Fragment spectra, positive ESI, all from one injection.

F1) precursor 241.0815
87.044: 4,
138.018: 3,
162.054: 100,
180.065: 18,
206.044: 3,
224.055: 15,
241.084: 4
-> Ion formula C10H13N2O5+; adduct and structure open. (p = 1.00). Retention time: 11.8 min.
Assigned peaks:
- m/z 162.054 C9H8NO2+
- m/z 180.065 C9H10NO3+
- m/z 224.055 C10H10NO5+

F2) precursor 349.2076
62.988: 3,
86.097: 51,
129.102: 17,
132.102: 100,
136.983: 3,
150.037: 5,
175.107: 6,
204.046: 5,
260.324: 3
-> Ion formula C14H29N4O6+; adduct and structure open. (p = 0.99). Retention time: 9.9 min.
Candidates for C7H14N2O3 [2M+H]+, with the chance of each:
- 0.30 CC(C)CC(NC(N)=O)C(=O)O
- 0.13 2-(carbamoylamino)-3-methylpentanoic acid, CCC(C)C(NC(N)=O)C(=O)O
- 0.57 none of these
Assigned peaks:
- m/z 86.097 C5H12N+
- m/z 129.102 C6H13N2O+
- m/z 132.102 C6H14NO2+
- m/z 175.107 C7H15N2O3+

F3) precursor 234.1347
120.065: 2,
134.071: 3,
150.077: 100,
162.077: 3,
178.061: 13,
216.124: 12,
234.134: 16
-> Likely formula C11H15N5O ([M+H]+, ion C11H16N5O+). Class: Imidazopyrimidines. (p = 0.96). Retention time: 10.4 min.
Candidates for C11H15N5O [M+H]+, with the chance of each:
- 0.30 2-methyl-4-[(9-methylpurin-6-yl)amino]but-2-en-1-ol, CC(=CCNc1ncnc2c1ncn2C)CO
- 0.04 2-methyl-4-[(7-methylpurin-6-yl)amino]but-2-en-1-ol, CC(=CCNc1ncnc2ncn(C)c12)CO
- 0.04 CC(=CCNc1ncn(C)c2ncnc1-2)CO (in silico)
- 0.03 CC(=CCN(C)c1ncnc2nc[nH]c12)CO (in silico)
- 0.59 none of these
Assigned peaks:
- m/z 150.077 C6H8N5+
- m/z 216.124 C11H14N5+
- m/z 234.134 precursor

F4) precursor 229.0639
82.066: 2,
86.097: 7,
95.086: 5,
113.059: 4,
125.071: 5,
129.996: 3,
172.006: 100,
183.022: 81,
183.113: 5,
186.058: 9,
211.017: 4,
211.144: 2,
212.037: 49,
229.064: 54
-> Ion formula C9H13N2O3S+; adduct and structure open. (p = 0.98). Retention time: 11.3 min.
Assigned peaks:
- m/z 95.086 C7H11+
- m/z 125.071 C6H9N2O+
- m/z 172.006 C6H6NO3S+
- m/z 183.022 C7H7N2O2S+
- m/z 186.058 C8H12NO2S+
- m/z 212.037 C9H10NO3S+
- m/z 229.064 precursor

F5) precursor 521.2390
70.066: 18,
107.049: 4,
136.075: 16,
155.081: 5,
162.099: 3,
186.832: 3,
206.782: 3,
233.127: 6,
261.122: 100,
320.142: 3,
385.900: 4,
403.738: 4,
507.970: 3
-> Ion formula C28H33N4O6+; adduct and structure open. (p = 1.00). Retention time: 9.8 min.
Assigned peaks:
- m/z 70.066 C4H8N+
- m/z 107.049 C7H7O+
- m/z 136.075 C8H10NO+
- m/z 155.081 C7H11N2O2+
- m/z 233.127 C13H17N2O2+
- m/z 261.122 C14H17N2O3+

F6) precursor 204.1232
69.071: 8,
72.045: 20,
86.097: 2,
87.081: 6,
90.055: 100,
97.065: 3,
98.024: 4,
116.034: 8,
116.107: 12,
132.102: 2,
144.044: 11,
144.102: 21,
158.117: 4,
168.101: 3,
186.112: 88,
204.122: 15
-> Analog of 3-aminopropanoic acid heptanoyl chloride (CCCCCCC(=O)NCCC(=O)O); mass difference +1.9793, +O -CH2. Likely C9H17NO4, observed as [M+H]+. Treat the relationship as a lead only. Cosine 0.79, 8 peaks. Retention time: 10.5 min.
Assigned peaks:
- m/z 72.045 C3H6NO+
- m/z 87.081 C5H11O+
- m/z 90.055 C3H8NO2+
- m/z 97.065 C6H9O+
- m/z 132.102 C6H14NO2+
- m/z 144.102 C7H14NO2+
- m/z 186.112 C9H16NO3+
- m/z 204.122 precursor

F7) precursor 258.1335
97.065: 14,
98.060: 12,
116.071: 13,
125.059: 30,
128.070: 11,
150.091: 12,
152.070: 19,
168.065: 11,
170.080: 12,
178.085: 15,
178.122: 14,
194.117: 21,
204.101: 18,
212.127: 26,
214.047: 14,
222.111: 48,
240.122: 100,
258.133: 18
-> Likely formula C12H19NO5 ([M+H]+, ion C12H20NO5+). (p = 0.96). Retention time: 10.0 min.
Assigned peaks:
- m/z 97.065 C6H9O+
- m/z 98.060 C5H8NO+
- m/z 116.071 C5H10NO2+
- m/z 125.059 C7H9O2+
- m/z 128.070 C6H10NO2+
- m/z 150.091 C9H12NO+
- m/z 152.070 C8H10NO2+
- m/z 168.065 C8H10NO3+
- m/z 170.080 C8H12NO3+
- m/z 178.085 C10H12NO2+
- m/z 178.122 C11H16NO+
- m/z 194.117 C11H16NO2+
- m/z 204.101 C12H14NO2+
- m/z 212.127 C11H18NO3+
- m/z 222.111 C12H16NO3+
- m/z 240.122 C12H18NO4+
- m/z 258.133 precursor

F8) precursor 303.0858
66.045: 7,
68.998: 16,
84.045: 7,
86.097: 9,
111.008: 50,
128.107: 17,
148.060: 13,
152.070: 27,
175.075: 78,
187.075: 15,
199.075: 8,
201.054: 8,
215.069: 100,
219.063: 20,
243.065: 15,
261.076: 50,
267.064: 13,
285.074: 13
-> Likely formula C16H14O6 ([M+H]+, ion C16H15O6+). (p = 0.96). Retention time: 11.6 min.
Candidates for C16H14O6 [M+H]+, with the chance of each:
- 0.26 CC1(O)CC(=O)c2c(Cc3cc(O)cc(=O)o3)cccc2O1
- 0.11 Mutactin, Cc1cc(O)c2c(c1-c1cc(=O)cc(O)o1)CC(O)CC2=O
- 0.11 CC1(O)CC(=O)c2c(O)cccc2C1c1cc(O)cc(=O)o1
- 0.52 none of these
Assigned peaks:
- m/z 68.998 C3HO2+
- m/z 111.008 C5H3O3+
- m/z 175.075 C11H11O2+
- m/z 187.075 C12H11O2+
- m/z 199.075 C13H11O2+
- m/z 201.054 C12H9O3+
- m/z 215.069 C13H11O3+
- m/z 243.065 C14H11O4+
- m/z 261.076 C14H13O5+
- m/z 267.064 C16H11O4+
- m/z 285.074 C16H13O5+

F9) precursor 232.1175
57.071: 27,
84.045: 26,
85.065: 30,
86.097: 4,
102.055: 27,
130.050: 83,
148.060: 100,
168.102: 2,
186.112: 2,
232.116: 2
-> Likely formula C10H17NO5 ([M+H]+, ion C10H18NO5+). (p = 1.00). Retention time: 9.6 min.
Candidates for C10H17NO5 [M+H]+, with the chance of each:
- 0.32 CC(C)CC(=O)NC(CCC(=O)O)C(=O)O
- 0.03 Glu-C5:0, CCCCC(=O)NC(CCC(=O)O)C(=O)O (in silico)
- 0.65 none of these
Assigned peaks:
- m/z 57.071 C4H9+
- m/z 84.045 C4H6NO+
- m/z 85.065 C5H9O+
- m/z 102.055 C4H8NO2+
- m/z 130.050 C5H8NO3+
- m/z 148.060 C5H10NO4+
- m/z 232.116 precursor

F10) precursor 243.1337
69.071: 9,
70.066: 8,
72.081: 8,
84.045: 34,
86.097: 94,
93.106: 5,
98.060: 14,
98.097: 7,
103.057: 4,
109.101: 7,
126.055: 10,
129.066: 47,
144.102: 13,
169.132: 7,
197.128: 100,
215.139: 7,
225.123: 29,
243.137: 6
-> Likely formula C11H18N2O4 ([M+H]+, ion C11H19N2O4+). Class: Carboxylic acids and derivatives. (p = 0.82). Retention time: 9.8 min.
Candidates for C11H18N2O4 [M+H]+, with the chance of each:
- 0.07 3-(5-butan-2-yl-3,6-dioxopiperazin-2-yl)propanoic acid, CCC(C)C1NC(=O)C(CCC(=O)O)NC1=O
- 0.06 PyroglutamylIsoleucine, CCC(C)C(NC(=O)C1CCC(=O)N1)C(=O)O
- 0.05 Pyroglutamylleucine, CC(C)CC(NC(=O)C1CCC(=O)N1)C(=O)O
- 0.82 none of these
Assigned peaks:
- m/z 69.071 C5H9+
- m/z 70.066 C4H8N+
- m/z 72.081 C4H10N+
- m/z 84.045 C4H6NO+
- m/z 86.097 C5H12N+
- m/z 98.060 C5H8NO+
- m/z 98.097 C6H12N+
- m/z 109.101 C8H13+
- m/z 126.055 C6H8NO2+
- m/z 129.066 C5H9N2O2+
- m/z 144.102 C7H14NO2+
- m/z 169.132 C9H17N2O+
- m/z 197.128 C10H17N2O2+
- m/z 215.139 C10H19N2O3+
- m/z 225.123 C11H17N2O3+

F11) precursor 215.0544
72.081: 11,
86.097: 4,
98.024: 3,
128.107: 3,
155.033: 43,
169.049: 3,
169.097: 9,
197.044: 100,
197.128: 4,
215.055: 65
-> Likely formula C9H10O6 ([M+H]+, ion C9H11O6+). (p = 0.96). Retention time: 10.2 min.
Assigned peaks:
- m/z 155.033 C7H7O4+
- m/z 197.044 C9H9O5+
- m/z 215.055 precursor

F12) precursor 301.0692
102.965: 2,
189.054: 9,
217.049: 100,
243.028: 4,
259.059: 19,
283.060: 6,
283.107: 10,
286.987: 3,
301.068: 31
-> Ion formula C16H13O6+; adduct and structure open. (p = 1.00). Retention time: 11.1 min.
Assigned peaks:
- m/z 189.054 C11H9O3+
- m/z 217.049 C12H9O4+
- m/z 243.028 C13H7O5+
- m/z 259.059 C14H11O5+
- m/z 283.060 C16H11O5+
- m/z 301.068 precursor

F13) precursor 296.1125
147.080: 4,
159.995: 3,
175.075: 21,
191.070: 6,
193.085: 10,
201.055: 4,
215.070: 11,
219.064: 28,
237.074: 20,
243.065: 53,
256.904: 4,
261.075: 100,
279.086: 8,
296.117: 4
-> Ion formula C14H18NO6+; adduct and structure open. (p = 1.00). Retention time: 11.0 min.
Assigned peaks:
- m/z 175.075 C11H11O2+
- m/z 191.070 C11H11O3+
- m/z 193.085 C11H13O3+
- m/z 215.070 C13H11O3+
- m/z 219.064 C12H11O4+
- m/z 237.074 C12H13O5+
- m/z 243.065 C14H11O4+
- m/z 261.075 C14H13O5+
- m/z 279.086 C14H15O6+

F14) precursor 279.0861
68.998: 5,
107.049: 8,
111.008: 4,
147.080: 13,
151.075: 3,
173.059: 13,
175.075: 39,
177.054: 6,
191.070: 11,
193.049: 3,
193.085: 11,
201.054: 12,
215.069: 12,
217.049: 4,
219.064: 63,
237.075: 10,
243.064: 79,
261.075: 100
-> Likely formula C14H14O6 ([M+H]+, ion C14H15O6+). (p = 0.98). Retention time: 11.0 min.
Assigned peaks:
- m/z 68.998 C3HO2+
- m/z 107.049 C7H7O+
- m/z 147.080 C10H11O+
- m/z 173.059 C11H9O2+
- m/z 175.075 C11H11O2+
- m/z 177.054 C10H9O3+
- m/z 191.070 C11H11O3+
- m/z 193.085 C11H13O3+
- m/z 201.054 C12H9O3+
- m/z 215.069 C13H11O3+
- m/z 217.049 C12H9O4+
- m/z 219.064 C12H11O4+
- m/z 237.075 C12H13O5+
- m/z 243.064 C14H11O4+
- m/z 261.075 C14H13O5+

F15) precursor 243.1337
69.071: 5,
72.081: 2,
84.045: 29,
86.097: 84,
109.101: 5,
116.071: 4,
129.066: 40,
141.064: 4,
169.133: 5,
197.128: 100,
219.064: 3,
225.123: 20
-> Likely formula C11H18N2O4 ([M+H]+, ion C11H19N2O4+). (p = 0.84). Retention time: 11.1 min.
Candidates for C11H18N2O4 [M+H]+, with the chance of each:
- 0.07 3-(5-butan-2-yl-3,6-dioxopiperazin-2-yl)propanoic acid, CCC(C)C1NC(=O)C(CCC(=O)O)NC1=O
- 0.06 PyroglutamylIsoleucine, CCC(C)C(NC(=O)C1CCC(=O)N1)C(=O)O
- 0.05 Pyroglutamylleucine, CC(C)CC(NC(=O)C1CCC(=O)N1)C(=O)O
- 0.82 none of these
Assigned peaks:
- m/z 69.071 C5H9+
- m/z 84.045 C4H6NO+
- m/z 86.097 C5H12N+
- m/z 109.101 C8H13+
- m/z 129.066 C5H9N2O2+
- m/z 141.064 C6H9N2O2+
- m/z 169.133 C9H17N2O+
- m/z 197.128 C10H17N2O2+
- m/z 225.123 C11H17N2O3+

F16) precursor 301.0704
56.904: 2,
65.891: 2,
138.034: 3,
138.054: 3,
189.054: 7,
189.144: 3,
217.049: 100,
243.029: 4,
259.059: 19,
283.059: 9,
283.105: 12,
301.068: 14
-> Ion formula C16H13O6+; adduct and structure open. (p = 1.00). Retention time: 11.4 min.
Assigned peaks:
- m/z 189.054 C11H9O3+
- m/z 217.049 C12H9O4+
- m/z 243.029 C13H7O5+
- m/z 259.059 C14H11O5+
- m/z 283.059 C16H11O5+
- m/z 301.068 precursor

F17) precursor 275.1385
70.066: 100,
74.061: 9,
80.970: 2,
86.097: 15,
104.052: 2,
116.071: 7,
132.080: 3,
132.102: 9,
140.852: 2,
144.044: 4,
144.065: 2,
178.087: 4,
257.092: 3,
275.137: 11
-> Likely formula C15H18N2O3 ([M+H]+, ion C15H19N2O3+). Class: Carboxylic acids and derivatives. (p = 0.84). Retention time: 11.9 min.
Assigned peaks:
- m/z 70.066 C4H8N+
- m/z 74.061 C3H8NO+
- m/z 86.097 C5H12N+
- m/z 116.071 C5H10NO2+
- m/z 132.102 C6H14NO2+
- m/z 144.044 C9H6NO+
- m/z 275.137 precursor

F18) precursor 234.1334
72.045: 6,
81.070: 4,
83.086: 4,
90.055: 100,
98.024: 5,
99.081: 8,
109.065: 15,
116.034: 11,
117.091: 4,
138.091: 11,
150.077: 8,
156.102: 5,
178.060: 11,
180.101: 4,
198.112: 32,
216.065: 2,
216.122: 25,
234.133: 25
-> Likely formula C10H19NO5 ([M+H]+, ion C10H20NO5+). (p = 0.98). Retention time: 9.2 min.
Candidates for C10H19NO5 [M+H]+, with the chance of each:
- 0.20 CC(O)C(C)(C)C(O)C(=O)NCCC(=O)O
- 0.10 CCC(C)(CO)C(O)C(=O)NCCC(=O)O (in silico)
- 0.03 CC(C)(CCO)C(O)C(=O)NCCC(=O)O
- 0.67 none of these
Assigned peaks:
- m/z 72.045 C3H6NO+
- m/z 81.070 C6H9+
- m/z 90.055 C3H8NO2+
- m/z 98.024 C4H4NO2+
- m/z 99.081 C6H11O+
- m/z 109.065 C7H9O+
- m/z 116.034 C4H6NO3+
- m/z 138.091 C8H12NO+
- m/z 156.102 C8H14NO2+
- m/z 198.112 C10H16NO3+
- m/z 216.122 C10H18NO4+
- m/z 234.133 precursor

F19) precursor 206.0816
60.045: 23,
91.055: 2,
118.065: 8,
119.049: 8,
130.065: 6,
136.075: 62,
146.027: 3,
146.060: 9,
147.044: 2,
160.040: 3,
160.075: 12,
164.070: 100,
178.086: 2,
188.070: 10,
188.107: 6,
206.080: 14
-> Ion formula C11H12NO3+; adduct and structure open. (p = 1.00). Retention time: 12.0 min.
Assigned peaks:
- m/z 60.045 C2H6NO+
- m/z 118.065 C8H8N+
- m/z 119.049 C8H7O+
- m/z 130.065 C9H8N+
- m/z 136.075 C8H10NO+
- m/z 146.060 C9H8NO+
- m/z 160.075 C10H10NO+
- m/z 164.070 C9H10NO2+
- m/z 188.070 C11H10NO2+
- m/z 206.080 precursor

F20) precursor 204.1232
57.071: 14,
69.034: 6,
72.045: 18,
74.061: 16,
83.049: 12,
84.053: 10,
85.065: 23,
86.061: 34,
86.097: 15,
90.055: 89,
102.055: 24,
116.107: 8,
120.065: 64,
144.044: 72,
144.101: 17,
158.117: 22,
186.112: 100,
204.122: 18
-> Ion formula C9H18NO4+; adduct and structure open. Class: Carboxylic acids and derivatives. (p = 1.00). Retention time: 9.6 min.
Assigned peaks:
- m/z 57.071 C4H9+
- m/z 69.034 C4H5O+
- m/z 72.045 C3H6NO+
- m/z 74.061 C3H8NO+
- m/z 83.049 C5H7O+
- m/z 85.065 C5H9O+
- m/z 86.061 C4H8NO+
- m/z 86.097 C5H12N+
- m/z 90.055 C3H8NO2+
- m/z 102.055 C4H8NO2+
- m/z 116.107 C6H14NO+
- m/z 120.065 C4H10NO3+
- m/z 144.101 C7H14NO2+
- m/z 158.117 C8H16NO2+
- m/z 186.112 C9H16NO3+
- m/z 204.122 precursor

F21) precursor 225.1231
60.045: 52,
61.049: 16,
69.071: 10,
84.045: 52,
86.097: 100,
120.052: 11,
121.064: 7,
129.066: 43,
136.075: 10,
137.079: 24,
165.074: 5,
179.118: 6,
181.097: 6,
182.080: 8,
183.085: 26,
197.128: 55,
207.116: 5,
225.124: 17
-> Ion formula C11H17N2O3+; adduct and structure open. (p = 0.98). Retention time: 11.4 min.
Assigned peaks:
- m/z 60.045 C2H6NO+
- m/z 69.071 C5H9+
- m/z 84.045 C4H6NO+
- m/z 86.097 C5H12N+
- m/z 121.064 C8H9O+
- m/z 129.066 C5H9N2O2+
- m/z 136.075 C8H10NO+
- m/z 179.118 C10H15N2O+
- m/z 181.097 C9H13N2O2+
- m/z 182.080 C9H12NO3+
- m/z 197.128 C10H17N2O2+
- m/z 225.124 precursor

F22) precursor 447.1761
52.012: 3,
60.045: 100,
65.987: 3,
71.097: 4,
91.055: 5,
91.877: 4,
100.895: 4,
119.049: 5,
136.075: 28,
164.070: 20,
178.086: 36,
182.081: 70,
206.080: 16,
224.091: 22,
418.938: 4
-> Ion formula C22H27N2O8+; adduct and structure open. (p = 0.91). Retention time: 11.8 min.
Candidates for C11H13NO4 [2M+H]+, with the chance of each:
- 0.12 3-acetamido-2-hydroxy-3-phenylpropanoic acid, CC(=O)NC(c1ccccc1)C(O)C(=O)O (in silico)
- 0.88 none of these
Assigned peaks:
- m/z 60.045 C2H6NO+
- m/z 91.055 C7H7+
- m/z 119.049 C8H7O+
- m/z 136.075 C8H10NO+
- m/z 164.070 C9H10NO2+
- m/z 178.086 C10H12NO2+
- m/z 182.081 C9H12NO3+
- m/z 206.080 C11H12NO3+
- m/z 224.091 C11H14NO4+

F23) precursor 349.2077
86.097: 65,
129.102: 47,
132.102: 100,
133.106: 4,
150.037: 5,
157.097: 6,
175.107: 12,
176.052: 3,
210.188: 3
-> Ion formula C14H29N4O6+; adduct and structure open. (p = 0.99). Retention time: 9.4 min.
Candidates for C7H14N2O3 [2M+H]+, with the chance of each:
- 0.30 CC(C)CC(NC(N)=O)C(=O)O
- 0.13 2-(carbamoylamino)-3-methylpentanoic acid, CCC(C)C(NC(N)=O)C(=O)O
- 0.57 none of these
Assigned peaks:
- m/z 86.097 C5H12N+
- m/z 129.102 C6H13N2O+
- m/z 132.102 C6H14NO2+
- m/z 157.097 C7H13N2O2+
- m/z 175.107 C7H15N2O3+

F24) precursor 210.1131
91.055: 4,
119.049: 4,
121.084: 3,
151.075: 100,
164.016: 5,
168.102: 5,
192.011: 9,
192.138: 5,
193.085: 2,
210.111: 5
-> Level 2: C11H15NO3 | [M+H]+ | COc1cc(CCNC(C)=O)ccc1O. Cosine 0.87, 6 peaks. Retention time: 11.9 min.
Assigned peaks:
- m/z 91.055 C7H7+ benzyl/tropylium
- m/z 119.049 C8H7O+
- m/z 151.075 C9H11O2+
- m/z 168.102 C9H14NO2+
- m/z 193.085 C11H13O3+
- m/z 210.111 precursor

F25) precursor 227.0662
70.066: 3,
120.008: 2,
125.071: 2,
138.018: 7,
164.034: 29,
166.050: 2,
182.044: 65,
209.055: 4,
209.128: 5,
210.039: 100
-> Likely formula C9H10N2O5 ([M+H]+, ion C9H11N2O5+). (p = 0.96). Retention time: 10.8 min.
Assigned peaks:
- m/z 138.018 C6H4NO3+
- m/z 164.034 C8H6NO3+
- m/z 182.044 C8H8NO4+
- m/z 210.039 C9H8NO5+

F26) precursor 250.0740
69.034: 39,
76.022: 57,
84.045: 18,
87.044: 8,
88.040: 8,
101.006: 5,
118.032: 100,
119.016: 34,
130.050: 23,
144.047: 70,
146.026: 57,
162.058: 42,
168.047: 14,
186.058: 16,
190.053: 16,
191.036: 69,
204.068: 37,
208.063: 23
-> Likely formula C9H15NO5S ([M+H]+, ion C9H16NO5S+). (p = 1.00). Retention time: 9.0 min.
Candidates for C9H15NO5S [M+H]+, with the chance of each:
- 0.35 CC(=O)NC(CSCC(C)C(=O)O)C(=O)O
- 0.26 3-[(2R)-2-acetamido-2-carboxyethyl]sulfanylbutanoic acid, CC(=O)NC(CSC(C)CC(=O)O)C(=O)O
- 0.39 none of these
Assigned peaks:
- m/z 69.034 C4H5O+
- m/z 76.022 C2H6NS+
- m/z 84.045 C4H6NO+
- m/z 87.044 C4H7O2+
- m/z 88.040 C3H6NO2+
- m/z 101.006 C4H5OS+
- m/z 118.032 C4H8NOS+
- m/z 119.016 C4H7O2S+
- m/z 130.050 C5H8NO3+
- m/z 144.047 C6H10NOS+
- m/z 146.026 C5H8NO2S+
- m/z 162.058 C6H12NO2S+
- m/z 168.047 C8H10NOS+
- m/z 186.058 C8H12NO2S+
- m/z 190.053 C7H12NO3S+
- m/z 191.036 C7H11O4S+
- m/z 204.068 C8H14NO3S+
- m/z 208.063 C7H14NO4S+

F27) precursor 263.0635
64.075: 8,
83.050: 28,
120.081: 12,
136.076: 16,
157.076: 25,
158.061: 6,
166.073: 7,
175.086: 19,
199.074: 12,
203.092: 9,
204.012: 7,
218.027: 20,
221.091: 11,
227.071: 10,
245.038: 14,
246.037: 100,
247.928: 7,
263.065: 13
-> Ion formula C10H12N2NaO5+; adduct and structure open. Another ion of the same compound would help confirm this. (p = 0.98). Retention time: 12.1 min.
Assigned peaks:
- m/z 83.050 C5H7O+
- m/z 120.081 C8H10N+
- m/z 136.076 C8H10NO+
- m/z 246.037 C10H9NNaO5+
- m/z 263.065 precursor

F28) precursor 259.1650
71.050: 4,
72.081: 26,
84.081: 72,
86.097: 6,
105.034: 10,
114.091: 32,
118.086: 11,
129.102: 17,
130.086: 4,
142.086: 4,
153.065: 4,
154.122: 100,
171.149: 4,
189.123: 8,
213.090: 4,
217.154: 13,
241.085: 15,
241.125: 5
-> Likely formula C12H22N2O4 ([M+H]+, ion C12H23N2O4+). (p = 0.99). Retention time: 10.5 min.
Candidates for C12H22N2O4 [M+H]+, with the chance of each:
- 0.09 CCCC(=O)NCCCCC(NC(C)=O)C(=O)O (in silico)
- 0.03 CCCC(=O)NC(CCCCNC(C)=O)C(=O)O (in silico)
- 0.88 none of these
Assigned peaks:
- m/z 72.081 C4H10N+
- m/z 84.081 C5H10N+
- m/z 86.097 C5H12N+
- m/z 105.034 C7H5O+
- m/z 114.091 C6H12NO+
- m/z 118.086 C5H12NO2+
- m/z 129.102 C6H13N2O+
- m/z 142.086 C7H12NO2+
- m/z 154.122 C9H16NO+
- m/z 189.123 C8H17N2O3+
- m/z 217.154 C10H21N2O3+

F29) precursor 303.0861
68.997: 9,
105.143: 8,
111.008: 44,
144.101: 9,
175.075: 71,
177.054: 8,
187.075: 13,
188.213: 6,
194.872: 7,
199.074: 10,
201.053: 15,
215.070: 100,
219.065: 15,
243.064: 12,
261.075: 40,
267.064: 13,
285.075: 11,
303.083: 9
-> Likely formula C16H14O6 ([M+H]+, ion C16H15O6+). (p = 0.98). Retention time: 10.3 min.
Candidates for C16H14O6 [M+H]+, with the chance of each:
- 0.26 CC1(O)CC(=O)c2c(Cc3cc(O)cc(=O)o3)cccc2O1
- 0.11 Mutactin, Cc1cc(O)c2c(c1-c1cc(=O)cc(O)o1)CC(O)CC2=O
- 0.11 CC1(O)CC(=O)c2c(O)cccc2C1c1cc(O)cc(=O)o1
- 0.52 none of these
Assigned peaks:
- m/z 68.997 C3HO2+
- m/z 111.008 C5H3O3+
- m/z 175.075 C11H11O2+
- m/z 177.054 C10H9O3+
- m/z 187.075 C12H11O2+
- m/z 199.074 C13H11O2+
- m/z 201.053 C12H9O3+
- m/z 215.070 C13H11O3+
- m/z 219.065 C12H11O4+
- m/z 243.064 C14H11O4+
- m/z 261.075 C14H13O5+
- m/z 267.064 C16H11O4+
- m/z 285.075 C16H13O5+
- m/z 303.083 precursor

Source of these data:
Species: Streptomyces coelicolor
Acquired on: Diones UltiMate 3000
Preparation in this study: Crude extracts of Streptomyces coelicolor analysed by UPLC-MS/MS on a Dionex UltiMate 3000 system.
Dataset: Streptomyces data August 2019
